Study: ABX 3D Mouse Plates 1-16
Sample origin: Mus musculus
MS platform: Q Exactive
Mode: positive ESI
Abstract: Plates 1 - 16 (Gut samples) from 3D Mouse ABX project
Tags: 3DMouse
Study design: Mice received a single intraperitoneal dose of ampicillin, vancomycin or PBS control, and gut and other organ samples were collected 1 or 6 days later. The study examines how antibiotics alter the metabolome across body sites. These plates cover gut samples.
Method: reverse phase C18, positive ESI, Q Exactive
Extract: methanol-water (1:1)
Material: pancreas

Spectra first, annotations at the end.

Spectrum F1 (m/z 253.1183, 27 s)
104.1071,7
120.0808,100 <C8H10N+>
136.0621,25
136.0751,15 <C8H10NO+>
137.0459,8
137.0658,4
149.0144,8
165.0095,9
178.0402,7
182.0809,4
Spectrum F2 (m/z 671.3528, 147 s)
70.0654,50 <C4H8N+>
84.8858,7
110.0713,26 <C5H8N3+>
141.1023,11 <C7H13N2O+>
156.0770,100 <C6H10N3O2+>
169.0972,33 <C8H13N2O2+>
199.8657,7
255.1459,10 <C11H19N4O3+>
395.0297,10
423.2368,12
Spectrum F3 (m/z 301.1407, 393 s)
79.0543,4 <C6H7+>
81.0700,6 <C6H9+>
191.1428,15 <C13H19O+>
245.0777,4 <C12H14NaO4+ (C4H8 lost)>
248.9376,4
301.1410,100 <C16H22NaO4+ (precursor)>
Spectrum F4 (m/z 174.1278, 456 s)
88.0216,1
92.9033,2
105.0699,9 <C8H9+ (C4H7N lost)>
106.0652,2 <C7H8N+ (C5H8 lost)>
116.9716,1
118.0649,6 <C8H8N+ (C4H8 lost)>
118.9674,6
119.0853,6 <C9H11+ (C3H5N lost)>
131.0855,5 <C10H11+ (C2H5N lost)>
132.0809,24 <C9H10N+ (C3H6 lost)>
133.1009,2 <C10H13+ (C2H3N lost)>
133.9299,6
141.9833,1
144.0803,1 <C10H10N+ (C2H6 lost)>
145.0885,4 <C10H11N+•>
145.1005,3 <C11H13+ (CH3N lost)>
147.1163,2 <C11H15+ (HCN lost)>
151.9409,13
158.1087,3 <C12H14+•>
159.1042,6 <C11H13N+•>
159.1166,7
174.1275,100 <C12H16N+ (precursor)>

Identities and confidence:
F1 (253.1183): Ion C12H17N2O4+, likely [M+H]+ of C12H16N2O4; structure open. Likely class: Carboxylic acids and derivatives.
Chance of each structure for C12H16N2O4 [M+H]+: H-Phe-Ser-OH, NC(Cc1ccccc1)C(=O)NC(CO)C(=O)O (38%); none of these (62%)
F2 (671.3528): Ion C32H47N8O8+, likely [M+H]+ of C32H46N8O8; structure open.
Chance of each structure for C32H46N8O8 [M+H]+: CC(NC(=O)C1CCCN1C(=O)C(Cc1ccccc1)NC(=O)C(N)C(C)O)C(=O)NC(C(=O)NC(Cc1cnc[nH]1)C(=O)O)C(C)C (in silico) (11%); CC(NC(=O)C1CCCN1C(=O)C(NC(=O)C(N)Cc1ccccc1)C(C)O)C(=O)NC(C(=O)NC(Cc1cnc[nH]1)C(=O)O)C(C)C (in silico) (4%); none of these (85%)
F3 (301.1407): The ion is C16H22NaO4+.
F4 (174.1278): Ion C12H16N+, likely [M+H]+ of C12H15N; structure open.
Chance of each structure for C12H15N [M+H]+: 2,2,4-Trimethyl-1,2-dihydroquinoline, CC1=CC(C)(C)Nc2ccccc21 (28%); CC1Cc2cccc3c2N1C(C)C3 (7%); none of these (65%)
